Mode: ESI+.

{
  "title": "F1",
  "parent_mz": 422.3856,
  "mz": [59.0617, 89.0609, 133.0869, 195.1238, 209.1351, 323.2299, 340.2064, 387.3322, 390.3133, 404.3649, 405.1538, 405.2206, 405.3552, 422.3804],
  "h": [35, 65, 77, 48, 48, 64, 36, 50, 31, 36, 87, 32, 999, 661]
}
No confident match or formula. It comes off at 3.1 min.

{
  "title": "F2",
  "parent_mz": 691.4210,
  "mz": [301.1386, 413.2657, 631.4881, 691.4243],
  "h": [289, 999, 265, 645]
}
No annotation. It comes off at 3.2 min.

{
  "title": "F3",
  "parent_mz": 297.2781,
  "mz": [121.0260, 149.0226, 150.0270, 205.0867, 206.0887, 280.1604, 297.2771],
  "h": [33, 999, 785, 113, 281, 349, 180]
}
Unassigned. It comes off at 3.2 min.

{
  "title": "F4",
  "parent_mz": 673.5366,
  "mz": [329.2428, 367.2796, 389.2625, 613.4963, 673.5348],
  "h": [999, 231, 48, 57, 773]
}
No confident match or formula. It comes off at 3.2 min.

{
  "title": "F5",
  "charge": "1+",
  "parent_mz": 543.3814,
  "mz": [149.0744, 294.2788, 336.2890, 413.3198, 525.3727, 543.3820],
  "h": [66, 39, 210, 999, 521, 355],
  "ann": ["C5H13N2OS+", "", "C21H38NO2+", "C23H45N2O2S+", "C29H53N2O4S+ (H2O lost)", "C29H55N2O5S+ precursor"]
}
Ion C29H55N2O5S+, likely [M+H]+ of C29H54N2O5S; structure open. It comes off at 3.2 min.
Possible structures for C29H54N2O5S [M+H]+ (probability): CCCCCCCCC=CCCCCCCCC(=O)SCCNC(=O)CCNC(=O)C(O)C(C)(C)CO (in silico) (17%); something else (83%)

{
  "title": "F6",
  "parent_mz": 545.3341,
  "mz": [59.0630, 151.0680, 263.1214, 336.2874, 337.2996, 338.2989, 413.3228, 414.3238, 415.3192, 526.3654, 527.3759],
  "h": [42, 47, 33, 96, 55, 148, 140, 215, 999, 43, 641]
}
Unassigned. It comes off at 3.2 min.

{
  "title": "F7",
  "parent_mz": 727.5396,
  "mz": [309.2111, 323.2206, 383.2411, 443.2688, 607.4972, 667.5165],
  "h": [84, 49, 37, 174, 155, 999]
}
Not annotated. It comes off at 3.3 min.

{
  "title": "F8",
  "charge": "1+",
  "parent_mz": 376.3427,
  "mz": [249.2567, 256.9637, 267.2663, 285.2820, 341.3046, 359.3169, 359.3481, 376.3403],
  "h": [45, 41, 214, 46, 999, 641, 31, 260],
  "ann": ["C18H33+", "", "C18H35O+", "", "C21H41O3+ (H2O + NH3 lost)", "C21H43O4+ (NH3 lost)", "", "C21H46NO4+ precursor"]
}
Ion C21H46NO4+, likely [M+NH4]+ of C21H42O4; structure open. It comes off at 3.7 min.

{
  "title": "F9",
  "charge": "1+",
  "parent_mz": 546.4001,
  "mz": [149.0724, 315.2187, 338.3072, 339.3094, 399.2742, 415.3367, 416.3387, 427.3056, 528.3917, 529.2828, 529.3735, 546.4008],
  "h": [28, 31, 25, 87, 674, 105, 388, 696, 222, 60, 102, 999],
  "ann": ["", "", "", "", "C22H39O6+", "", "C23H46NO5+", "C24H43O6+", "C29H54NO7+ (H2O lost)", "", "C29H53O8+ (NH3 lost)", "C29H56NO8+ precursor"]
}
Ion formula C29H56NO8+; adduct and structure open. It comes off at 4.0 min.

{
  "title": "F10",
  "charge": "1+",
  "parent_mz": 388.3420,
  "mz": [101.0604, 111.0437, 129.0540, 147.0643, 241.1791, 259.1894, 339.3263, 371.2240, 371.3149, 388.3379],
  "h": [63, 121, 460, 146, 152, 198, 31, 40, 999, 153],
  "ann": ["C5H9O2+", "C6H7O2+", "C6H9O3+", "C6H11O4+", "", "C14H27O4+", "", "", "C22H43O4+ (NH3 lost)", "C22H46NO4+ precursor"]
}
Ion formula C22H46NO4+; adduct and structure open. Likely class: Fatty Acyls. It comes off at 4.1 min.

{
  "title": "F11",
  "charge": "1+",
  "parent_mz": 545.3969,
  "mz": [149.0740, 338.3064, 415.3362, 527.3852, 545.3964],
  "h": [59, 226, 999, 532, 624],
  "ann": ["C5H13N2OS+", "C21H40NO2+", "C23H47N2O2S+", "C29H55N2O4S+ (H2O lost)", "C29H57N2O5S+ precursor"]
}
Ion C29H57N2O5S+, likely [M+H]+ of C29H56N2O5S; structure open. It comes off at 4.1 min.
Possible structures for C29H56N2O5S [M+H]+ (probability): CCCCCCCCCCCCCCCCCC(=O)SCCNC(=O)CCNC(=O)C(O)C(C)(C)CO (in silico) (17%); something else (83%)

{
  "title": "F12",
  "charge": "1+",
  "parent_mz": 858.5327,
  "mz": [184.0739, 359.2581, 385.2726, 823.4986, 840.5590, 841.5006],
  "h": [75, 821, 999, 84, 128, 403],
  "ann": ["C5H15NO4P+", "C23H35O3+", "", "", "", "C48H74O10P+ (NH3 lost)"]
}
Tentative composition C48H77NO10P+. It comes off at 4.2 min.

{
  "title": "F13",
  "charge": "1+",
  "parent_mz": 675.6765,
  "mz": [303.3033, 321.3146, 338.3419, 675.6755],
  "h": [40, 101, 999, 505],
  "ann": ["", "C22H41O+", "C22H44NO+", "C44H87N2O2+ precursor"]
}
Ion formula C44H87N2O2+; adduct and structure open. Likely class: Fatty Acyls. It comes off at 4.5 min.

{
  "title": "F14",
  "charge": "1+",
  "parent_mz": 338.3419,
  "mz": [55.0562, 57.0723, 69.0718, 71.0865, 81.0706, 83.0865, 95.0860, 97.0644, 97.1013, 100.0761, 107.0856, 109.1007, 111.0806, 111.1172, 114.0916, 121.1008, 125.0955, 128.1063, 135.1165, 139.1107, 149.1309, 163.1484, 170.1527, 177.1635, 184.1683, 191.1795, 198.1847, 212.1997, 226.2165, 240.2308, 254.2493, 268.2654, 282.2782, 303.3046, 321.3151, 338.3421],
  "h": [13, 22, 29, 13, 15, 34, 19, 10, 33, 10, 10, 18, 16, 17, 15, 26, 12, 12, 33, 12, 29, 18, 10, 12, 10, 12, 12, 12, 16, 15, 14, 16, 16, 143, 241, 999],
  "ann": ["", "", "", "", "C6H9+", "", "C7H11+", "C6H9O+", "C7H13+", "C5H10NO+", "C8H11+", "C8H13+", "C7H11O+", "C8H15+", "C6H12NO+", "C9H13+", "C8H13O+", "C7H14NO+", "C10H15+", "C9H15O+", "", "C12H19+", "C10H20NO+", "C13H21+", "C11H22NO+", "", "C12H24NO+", "C13H26NO+", "C14H28NO+", "C15H30NO+ (C7H14 lost)", "", "", "C18H36NO+ (C4H8 lost)", "C22H39+ (H2O + NH3 lost)", "C22H41O+ (NH3 lost)", "C22H44NO+ precursor"]
}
Ion formula C22H44NO+; adduct and structure open. It comes off at 4.5 min.

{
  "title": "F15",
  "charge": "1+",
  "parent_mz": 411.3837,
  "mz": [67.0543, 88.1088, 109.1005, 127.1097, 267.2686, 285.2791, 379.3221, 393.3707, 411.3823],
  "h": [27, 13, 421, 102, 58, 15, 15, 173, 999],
  "ann": ["C5H7+", "", "C8H13+", "", "C18H35O+", "", "", "C26H49O2+ (H2O lost)", "C26H51O3+ precursor"]
}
Ion formula C26H51O3+; adduct and structure open. It comes off at 4.5 min.

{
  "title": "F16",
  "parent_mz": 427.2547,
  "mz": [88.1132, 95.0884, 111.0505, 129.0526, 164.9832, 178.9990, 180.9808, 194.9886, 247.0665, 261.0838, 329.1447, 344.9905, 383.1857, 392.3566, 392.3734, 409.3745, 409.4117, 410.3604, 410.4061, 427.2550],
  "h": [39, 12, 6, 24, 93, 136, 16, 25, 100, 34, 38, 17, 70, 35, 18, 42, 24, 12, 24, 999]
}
Unassigned. It comes off at 4.6 min.

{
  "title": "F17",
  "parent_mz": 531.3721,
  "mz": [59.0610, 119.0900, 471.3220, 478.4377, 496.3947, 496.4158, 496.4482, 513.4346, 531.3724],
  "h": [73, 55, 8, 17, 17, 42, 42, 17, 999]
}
No confident match or formula. It comes off at 4.6 min.

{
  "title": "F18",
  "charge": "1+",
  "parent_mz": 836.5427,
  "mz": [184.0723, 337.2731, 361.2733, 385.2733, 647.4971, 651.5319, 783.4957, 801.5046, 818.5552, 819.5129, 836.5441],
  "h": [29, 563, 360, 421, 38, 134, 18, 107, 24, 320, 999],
  "ann": ["C5H15NO4P+", "C21H37O3+", "C23H37O3+", "", "", "", "", "C46H74O9P+ (H2O + NH3 lost)", "", "C46H76O10P+ (NH3 lost)", "C46H79NO10P+ precursor"]
}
Ion C46H79NO10P+, likely [M+NH4]+ of C46H75O10P; structure open. It comes off at 4.7 min.

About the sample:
Species: Mus musculus
Sample metadata: health: muscular dystrophy model; genotype: mdx/mTR mutant; material: tibialis anterior skeletal muscle; method: positive mode
Dataset: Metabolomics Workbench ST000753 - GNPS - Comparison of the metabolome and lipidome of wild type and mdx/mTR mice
Keywords: Metabolomics Workbench, ST000753, MS analysis
Accession: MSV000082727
